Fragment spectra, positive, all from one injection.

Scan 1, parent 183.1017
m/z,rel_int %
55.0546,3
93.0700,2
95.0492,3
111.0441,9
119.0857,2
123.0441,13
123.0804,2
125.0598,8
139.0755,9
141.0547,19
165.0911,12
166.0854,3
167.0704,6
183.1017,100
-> Likely formula C10H14O3 ([M+H]+, ion C10H15O3+). (p = 0.92). It comes off at 276 s.
Peak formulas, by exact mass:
55.0546 = C4H7+
93.0700 = C7H9+ (loss of C3H6O3)
95.0492 = C6H7O+ (loss of C4H8O2)
111.0441 = C6H7O2+ (loss of C4H8O)
119.0857 = C9H11+ (loss of CH2O2 + H2O)
123.0441 = C7H7O2+ (loss of C3H8O)
123.0804 = C8H11O+ (loss of C2H4O2)
125.0598 = C7H9O2+ (loss of C3H6O)
139.0755 = C8H11O2+ (loss of C2H4O)
141.0547 = C7H9O3+ (loss of C3H6)
165.0911 = C10H13O2+ (loss of H2O)
167.0704 = C9H11O3+ (loss of CH4)
183.1017 = C10H15O3+ (precursor)

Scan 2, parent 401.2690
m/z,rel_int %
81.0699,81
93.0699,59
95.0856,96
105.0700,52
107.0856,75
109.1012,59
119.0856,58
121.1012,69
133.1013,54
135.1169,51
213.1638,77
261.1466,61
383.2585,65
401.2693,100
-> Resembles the [M+H]+ spectrum of terpestacin (CC1=CCC2(C)C(=O)C(=O)C(=C(C)CO)C2CCC(C)C(O)CCC(C)=CCC1, m/z 403.2843); the precursor differs by -H2. Ion C25H37O4+, neutral C25H36O4. The link is tentative. It comes off at 264 s.
Peak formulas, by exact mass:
81.0699 = C6H9+
93.0699 = C7H9+
95.0856 = C7H11+
105.0700 = C8H9+
107.0856 = C8H11+
109.1012 = C8H13+
119.0856 = C9H11+
121.1012 = C9H13+
133.1013 = C10H13+
135.1169 = C10H15+
383.2585 = C25H35O3+ (loss of H2O)
401.2693 = C25H37O4+ (precursor)

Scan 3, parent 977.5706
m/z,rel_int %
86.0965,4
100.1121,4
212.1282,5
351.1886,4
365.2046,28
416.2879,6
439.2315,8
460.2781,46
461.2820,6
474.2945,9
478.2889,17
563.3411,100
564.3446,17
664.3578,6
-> No annotation. It comes off at 276 s.

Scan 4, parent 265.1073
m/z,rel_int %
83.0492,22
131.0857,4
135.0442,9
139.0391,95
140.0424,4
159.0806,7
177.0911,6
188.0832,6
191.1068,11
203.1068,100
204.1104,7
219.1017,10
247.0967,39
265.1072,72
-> Ion formula C14H17O5+; adduct and structure open. (p = 1.00). It comes off at 265 s.
Peak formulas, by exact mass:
83.0492 = C5H7O+
131.0857 = C10H11+
135.0442 = C8H7O2+
139.0391 = C7H7O3+
159.0806 = C11H11O+
177.0911 = C11H13O2+ (loss of C3H4O3)
191.1068 = C12H15O2+ (loss of C2H2O3)
203.1068 = C13H15O2+ (loss of CH2O3)
219.1017 = C13H15O3+ (loss of CH2O2)
247.0967 = C14H15O4+ (loss of H2O)
265.1072 = C14H17O5+ (precursor)

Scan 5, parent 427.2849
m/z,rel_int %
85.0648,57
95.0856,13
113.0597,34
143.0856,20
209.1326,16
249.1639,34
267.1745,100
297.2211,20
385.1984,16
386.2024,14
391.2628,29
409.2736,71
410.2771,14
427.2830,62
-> Ion formula C27H39O4+; adduct and structure open. Class: Steroids and steroid derivatives. (p = 0.99). It comes off at 283 s.
Peak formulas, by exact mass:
85.0648 = C5H9O+
95.0856 = C7H11+
113.0597 = C6H9O2+
143.0856 = C11H11+
209.1326 = C16H17+
249.1639 = C19H21+
267.1745 = C19H23O+
297.2211 = C21H29O+
391.2628 = C27H35O2+ (loss of 2 H2O)
409.2736 = C27H37O3+ (loss of H2O)
427.2830 = C27H39O4+ (precursor)

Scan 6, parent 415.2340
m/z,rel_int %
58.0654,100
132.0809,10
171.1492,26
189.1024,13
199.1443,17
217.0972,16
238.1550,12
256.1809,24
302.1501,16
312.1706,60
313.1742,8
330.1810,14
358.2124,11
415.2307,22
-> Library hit: Tentoxin; C22H30N4O4; [M+H]+; CC(C)CC1NC(=O)C(C)N(C)C(=O)CNC(=O)C(=Cc2ccccc2)N(C)C1=O. A positional isomer or stereoisomer could give the same spectrum. Belongs to Organic acids and derivatives > Carboxylic acids and derivatives. It comes off at 283 s.
Peak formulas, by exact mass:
58.0654 = C3H8N+
132.0809 = C9H10N+
171.1492 = C9H19N2O+
189.1024 = C11H13N2O+
199.1443 = C10H19N2O2+
217.0972 = C12H13N2O2+
238.1550 = C12H20N3O2+
256.1809 = C16H22N3+
302.1501 = C16H20N3O3+
312.1706 = C18H22N3O2+
330.1810 = C18H24N3O3+ (loss of C4H7NO)
358.2124 = C20H28N3O3+ (loss of C2H3NO)
415.2307 = C22H31N4O4+ (precursor)

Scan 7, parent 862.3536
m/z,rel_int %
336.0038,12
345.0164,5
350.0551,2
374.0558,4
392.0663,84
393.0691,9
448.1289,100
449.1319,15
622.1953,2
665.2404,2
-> Unassigned. It comes off at 274 s.

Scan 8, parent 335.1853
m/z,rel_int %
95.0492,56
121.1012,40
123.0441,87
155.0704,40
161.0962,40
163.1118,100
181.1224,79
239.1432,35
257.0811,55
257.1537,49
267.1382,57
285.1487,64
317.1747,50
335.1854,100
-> Ion formula C19H27O5+; adduct and structure open. (p = 1.00). It comes off at 280 s.
Peak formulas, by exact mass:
95.0492 = C6H7O+
121.1012 = C9H13+
123.0441 = C7H7O2+
155.0704 = C8H11O3+
161.0962 = C11H13O+
163.1118 = C11H15O+
181.1224 = C11H17O2+
239.1432 = C17H19O+ (loss of C2H8O4)
257.1537 = C17H21O2+ (loss of C2H6O3)
267.1382 = C18H19O2+ (loss of CH8O3)
285.1487 = C18H21O3+ (loss of CH6O2)
317.1747 = C19H25O4+ (loss of H2O)
335.1854 = C19H27O5+ (precursor)

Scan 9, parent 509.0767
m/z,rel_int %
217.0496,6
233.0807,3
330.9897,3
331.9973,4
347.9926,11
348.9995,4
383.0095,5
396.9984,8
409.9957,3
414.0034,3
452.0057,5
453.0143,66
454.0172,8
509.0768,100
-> No confident match or formula. It comes off at 268 s.

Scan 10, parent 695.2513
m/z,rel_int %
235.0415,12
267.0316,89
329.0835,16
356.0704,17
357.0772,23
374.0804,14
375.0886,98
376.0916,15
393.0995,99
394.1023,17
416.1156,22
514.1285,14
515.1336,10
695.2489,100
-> Unknown. It comes off at 272 s.

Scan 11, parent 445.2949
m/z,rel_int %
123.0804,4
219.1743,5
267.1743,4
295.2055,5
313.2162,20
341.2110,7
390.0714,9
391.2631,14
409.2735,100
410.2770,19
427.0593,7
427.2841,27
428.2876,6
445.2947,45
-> Ion formula C27H41O5+; adduct and structure open. (p = 1.00). It comes off at 283 s.
Peak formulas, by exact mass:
219.1743 = C15H23O+
267.1743 = C19H23O+
295.2055 = C21H27O+
313.2162 = C21H29O2+
341.2110 = C22H29O3+
391.2631 = C27H35O2+ (loss of 3 H2O)
409.2735 = C27H37O3+ (loss of 2 H2O)
427.2841 = C27H39O4+ (loss of H2O)
445.2947 = C27H41O5+ (precursor)

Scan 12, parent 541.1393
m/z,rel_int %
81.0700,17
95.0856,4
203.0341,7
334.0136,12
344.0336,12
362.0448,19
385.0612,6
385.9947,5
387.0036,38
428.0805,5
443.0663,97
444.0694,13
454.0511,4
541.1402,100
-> No confident match or formula. It comes off at 264 s.

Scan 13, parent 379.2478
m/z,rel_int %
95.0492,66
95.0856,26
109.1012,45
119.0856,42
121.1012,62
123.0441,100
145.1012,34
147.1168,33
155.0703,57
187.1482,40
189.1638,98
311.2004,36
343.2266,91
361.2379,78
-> Ion formula C22H35O5+; adduct and structure open. Class: Prenol lipids. (p = 1.00). It comes off at 278 s.
Peak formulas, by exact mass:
95.0492 = C6H7O+
95.0856 = C7H11+
109.1012 = C8H13+
119.0856 = C9H11+
121.1012 = C9H13+
123.0441 = C7H7O2+
145.1012 = C11H13+
147.1168 = C11H15+
155.0703 = C8H11O3+
187.1482 = C14H19+
189.1638 = C14H21+
311.2004 = C21H27O2+ (loss of CH8O3)
343.2266 = C22H31O3+ (loss of 2 H2O)
361.2379 = C22H33O4+ (loss of H2O)

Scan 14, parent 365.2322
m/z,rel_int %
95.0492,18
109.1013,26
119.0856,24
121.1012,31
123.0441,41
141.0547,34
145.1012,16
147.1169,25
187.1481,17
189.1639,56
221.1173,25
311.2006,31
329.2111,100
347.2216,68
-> Ion formula C21H33O5+; adduct and structure open. (p = 1.00). It comes off at 273 s.
Peak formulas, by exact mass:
95.0492 = C6H7O+
109.1013 = C8H13+
119.0856 = C9H11+
121.1012 = C9H13+
123.0441 = C7H7O2+
141.0547 = C7H9O3+
145.1012 = C11H13+
147.1169 = C11H15+
187.1481 = C14H19+
189.1639 = C14H21+
221.1173 = C13H17O3+
311.2006 = C21H27O2+ (loss of 3 H2O)
329.2111 = C21H29O3+ (loss of 2 H2O)
347.2216 = C21H31O4+ (loss of H2O)

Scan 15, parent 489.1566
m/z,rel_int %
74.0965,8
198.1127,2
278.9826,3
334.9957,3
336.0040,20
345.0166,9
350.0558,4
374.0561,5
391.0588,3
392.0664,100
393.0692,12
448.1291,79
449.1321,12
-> Unknown. It comes off at 273 s.

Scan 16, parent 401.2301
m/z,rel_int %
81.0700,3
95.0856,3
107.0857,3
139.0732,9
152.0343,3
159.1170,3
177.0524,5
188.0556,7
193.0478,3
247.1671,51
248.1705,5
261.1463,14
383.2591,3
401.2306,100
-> Likely formula C22H34O5 ([M+Na]+, ion C22H34NaO5+). (p = 0.95). It comes off at 280 s.
Peak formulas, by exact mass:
81.0700 = C6H9+
95.0856 = C7H11+
107.0857 = C8H11+
139.0732 = C6H12NaO2+
159.1170 = C12H15+
177.0524 = C8H10NaO3+
193.0478 = C8H10NaO4+
247.1671 = C14H24NaO2+
261.1463 = C14H22NaO3+
401.2306 = C22H34NaO5+ (precursor)

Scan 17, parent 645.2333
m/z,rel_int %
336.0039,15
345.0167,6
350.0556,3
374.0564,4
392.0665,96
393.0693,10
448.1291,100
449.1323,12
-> No confident match or formula. It comes off at 262 s.

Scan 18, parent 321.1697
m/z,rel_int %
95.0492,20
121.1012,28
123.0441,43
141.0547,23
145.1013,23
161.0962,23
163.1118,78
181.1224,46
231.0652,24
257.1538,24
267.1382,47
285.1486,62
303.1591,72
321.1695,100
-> Likely formula C18H24O5 ([M+H]+, ion C18H25O5+). (p = 0.97). It comes off at 280 s.
Peak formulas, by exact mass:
95.0492 = C6H7O+
121.1012 = C9H13+
123.0441 = C7H7O2+
141.0547 = C7H9O3+
145.1013 = C11H13+
161.0962 = C11H13O+
163.1118 = C11H15O+
181.1224 = C11H17O2+
257.1538 = C17H21O2+ (loss of CH2O2 + H2O)
267.1382 = C18H19O2+ (loss of 3 H2O)
285.1486 = C18H21O3+ (loss of 2 H2O)
303.1591 = C18H23O4+ (loss of H2O)
321.1695 = C18H25O5+ (precursor)
Possible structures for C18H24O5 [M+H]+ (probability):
CC12CCC3C(CCC4(O)C(O)C(=O)C=CC34O)C1CCC2=O, p=4%
Tricycloalternarene L, CC(CCC(=O)O)C1=CCC2(C)OC3=C(CC12)C(=O)CCC3O, p=3%
Tricycloalternarene a, CC(CCC(=O)O)C1=CCC2(C)OC3=C(CC12)C(=O)C(O)CC3, p=3%
other, p=90%

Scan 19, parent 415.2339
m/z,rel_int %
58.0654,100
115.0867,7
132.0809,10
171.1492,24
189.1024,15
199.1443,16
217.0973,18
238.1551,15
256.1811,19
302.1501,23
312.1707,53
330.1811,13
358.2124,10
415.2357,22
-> Putatively Tentoxin (C22H30N4O4, [M+H]+): CC(C)CC1NC(=O)C(C)N(C)C(=O)CNC(=O)C(=Cc2ccccc2)N(C)C1=O Regioisomers cannot be ruled out by MS2. Belongs to Organic acids and derivatives / Carboxylic acids and derivatives. It comes off at 271 s.
Peak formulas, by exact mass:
58.0654 = C3H8N+
115.0867 = C5H11N2O+
132.0809 = C9H10N+
171.1492 = C9H19N2O+
189.1024 = C11H13N2O+
199.1443 = C10H19N2O2+
217.0973 = C12H13N2O2+
238.1551 = C12H20N3O2+
256.1811 = C16H22N3+
302.1501 = C16H20N3O3+
312.1707 = C18H22N3O2+
330.1811 = C18H24N3O3+ (loss of C4H7NO)
358.2124 = C20H28N3O3+ (loss of C2H3NO)
415.2357 = C22H31N4O4+ (precursor)

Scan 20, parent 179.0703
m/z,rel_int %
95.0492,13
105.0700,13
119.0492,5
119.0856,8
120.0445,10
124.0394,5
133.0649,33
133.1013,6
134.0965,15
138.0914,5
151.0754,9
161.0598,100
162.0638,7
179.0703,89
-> Likely formula C10H10O3 ([M+H]+, ion C10H11O3+). (p = 0.91). It comes off at 272 s.
Peak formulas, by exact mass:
95.0492 = C6H7O+ (loss of C4H4O2)
105.0700 = C8H9+ (loss of C2H2O3)
119.0492 = C8H7O+ (loss of C2H4O2)
133.0649 = C9H9O+ (loss of CH2O2)
151.0754 = C9H11O2+ (loss of CO)
161.0598 = C10H9O2+ (loss of H2O)
179.0703 = C10H11O3+ (precursor)

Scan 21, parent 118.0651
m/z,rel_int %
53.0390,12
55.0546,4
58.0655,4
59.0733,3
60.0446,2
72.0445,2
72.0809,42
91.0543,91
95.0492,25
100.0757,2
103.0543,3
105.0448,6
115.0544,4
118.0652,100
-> Ion formula C8H8N+; adduct and structure open. (p = 1.00). It comes off at 279 s.
Peak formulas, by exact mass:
53.0390 = C4H5+ (loss of C4H3N)
91.0543 = C7H7+ (loss of HCN)
118.0652 = C8H8N+ (precursor)

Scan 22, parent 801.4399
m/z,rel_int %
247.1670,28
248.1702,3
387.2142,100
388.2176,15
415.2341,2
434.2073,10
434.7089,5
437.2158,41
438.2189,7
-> Not annotated. It comes off at 274 s.

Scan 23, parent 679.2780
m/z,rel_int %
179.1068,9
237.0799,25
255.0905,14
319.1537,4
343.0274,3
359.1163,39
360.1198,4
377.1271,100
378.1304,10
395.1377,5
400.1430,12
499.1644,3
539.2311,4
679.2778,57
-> Unassigned. It comes off at 271 s.

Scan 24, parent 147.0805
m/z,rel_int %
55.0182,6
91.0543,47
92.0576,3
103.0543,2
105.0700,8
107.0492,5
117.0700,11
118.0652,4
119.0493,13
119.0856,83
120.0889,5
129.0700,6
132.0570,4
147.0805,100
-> Ion formula C10H11O+; adduct and structure open. (p = 1.00). It comes off at 279 s.
Peak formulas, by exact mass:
55.0182 = C3H3O+ (loss of C7H8)
91.0543 = C7H7+ (loss of C3H4O)
105.0700 = C8H9+ (loss of C2H2O)
107.0492 = C7H7O+ (loss of C3H4)
117.0700 = C9H9+ (loss of CH2O)
119.0493 = C8H7O+ (loss of C2H4)
119.0856 = C9H11+ (loss of CO)
129.0700 = C10H9+ (loss of H2O)
147.0805 = C10H11O+ (precursor)

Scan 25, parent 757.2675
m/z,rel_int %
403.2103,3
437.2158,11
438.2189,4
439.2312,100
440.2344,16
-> Unassigned. It comes off at 278 s.

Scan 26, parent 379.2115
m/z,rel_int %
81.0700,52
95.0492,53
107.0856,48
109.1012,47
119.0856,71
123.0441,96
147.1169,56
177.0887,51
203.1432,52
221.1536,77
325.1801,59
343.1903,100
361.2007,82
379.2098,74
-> Ion formula C21H31O6+; adduct and structure open. (p = 1.00). It comes off at 271 s.
Peak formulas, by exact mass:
81.0700 = C6H9+
95.0492 = C6H7O+
107.0856 = C8H11+
109.1012 = C8H13+
119.0856 = C9H11+
123.0441 = C7H7O2+
147.1169 = C11H15+
203.1432 = C14H19O+
221.1536 = C14H21O2+
325.1801 = C21H25O3+ (loss of 3 H2O)
343.1903 = C21H27O4+ (loss of 2 H2O)
361.2007 = C21H29O5+ (loss of H2O)
379.2098 = C21H31O6+ (precursor)

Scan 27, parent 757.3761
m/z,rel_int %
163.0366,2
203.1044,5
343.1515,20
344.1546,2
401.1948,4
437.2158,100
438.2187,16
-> Unknown. It comes off at 274 s.

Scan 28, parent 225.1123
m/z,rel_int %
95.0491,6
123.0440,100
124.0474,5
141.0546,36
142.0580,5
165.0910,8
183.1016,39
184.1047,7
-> Likely formula C12H16O4 ([M+H]+, ion C12H17O4+). (p = 0.99). It comes off at 283 s.
Peak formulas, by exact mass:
95.0491 = C6H7O+
123.0440 = C7H7O2+
141.0546 = C7H9O3+ (loss of C5H8O)
165.0910 = C10H13O2+ (loss of C2H4O2)
183.1016 = C10H15O3+ (loss of C2H2O)

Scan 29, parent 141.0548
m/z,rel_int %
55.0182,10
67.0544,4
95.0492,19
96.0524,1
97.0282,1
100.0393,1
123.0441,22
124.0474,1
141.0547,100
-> Ion formula C7H9O3+; adduct and structure open. (p = 1.00). It comes off at 280 s.
Peak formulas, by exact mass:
55.0182 = C3H3O+ (loss of C4H6O2)
67.0544 = C5H7+ (loss of C2H2O3)
95.0492 = C6H7O+ (loss of CH2O2)
123.0441 = C7H7O2+ (loss of H2O)
141.0547 = C7H9O3+ (precursor)

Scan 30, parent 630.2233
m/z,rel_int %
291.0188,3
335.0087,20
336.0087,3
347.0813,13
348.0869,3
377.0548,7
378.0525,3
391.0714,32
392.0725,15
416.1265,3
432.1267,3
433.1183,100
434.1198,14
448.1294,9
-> No confident match or formula. It comes off at 282 s.

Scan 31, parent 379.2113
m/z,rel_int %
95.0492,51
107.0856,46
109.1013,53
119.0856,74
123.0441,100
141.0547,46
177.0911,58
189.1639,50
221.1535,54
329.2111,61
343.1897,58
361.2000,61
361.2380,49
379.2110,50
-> Ion formula C21H31O6+; adduct and structure open. (p = 1.00). It comes off at 282 s.
Peak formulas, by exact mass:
95.0492 = C6H7O+
107.0856 = C8H11+
109.1013 = C8H13+
119.0856 = C9H11+
123.0441 = C7H7O2+
141.0547 = C7H9O3+
177.0911 = C11H13O2+
189.1639 = C14H21+
221.1535 = C14H21O2+
343.1897 = C21H27O4+ (loss of 2 H2O)
361.2000 = C21H29O5+ (loss of H2O)
379.2110 = C21H31O6+ (precursor)

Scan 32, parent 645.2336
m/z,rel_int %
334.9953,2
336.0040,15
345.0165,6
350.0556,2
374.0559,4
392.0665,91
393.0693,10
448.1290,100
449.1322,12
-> Unassigned. It comes off at 272 s.

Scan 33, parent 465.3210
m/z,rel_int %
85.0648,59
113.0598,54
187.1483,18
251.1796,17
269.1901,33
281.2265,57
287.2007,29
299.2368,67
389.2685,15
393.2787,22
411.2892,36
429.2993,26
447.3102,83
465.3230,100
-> Ion formula C27H45O6+; adduct and structure open. (p = 0.99). It comes off at 281 s.
Peak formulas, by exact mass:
85.0648 = C5H9O+
113.0598 = C6H9O2+
187.1483 = C14H19+
251.1796 = C19H23+
287.2007 = C19H27O2+
299.2368 = C21H31O+
389.2685 = C24H37O4+ (loss of C3H8O2)
393.2787 = C27H37O2+ (loss of H8O4)
411.2892 = C27H39O3+ (loss of 3 H2O)
429.2993 = C27H41O4+ (loss of 2 H2O)
447.3102 = C27H43O5+ (loss of H2O)
465.3230 = C27H45O6+ (precursor)

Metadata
Instrument: Q Exactive
Study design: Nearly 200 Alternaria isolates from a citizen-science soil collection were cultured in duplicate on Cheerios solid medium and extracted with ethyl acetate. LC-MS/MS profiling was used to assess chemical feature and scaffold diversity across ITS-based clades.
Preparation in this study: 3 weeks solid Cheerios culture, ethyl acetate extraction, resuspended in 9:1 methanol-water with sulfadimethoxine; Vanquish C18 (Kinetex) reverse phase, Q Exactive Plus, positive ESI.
Run type: pooled QC
Method: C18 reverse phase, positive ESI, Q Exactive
Title: Chemical and Genetic Fungal Diversity
Tags: LCMS, ALTERNARIA
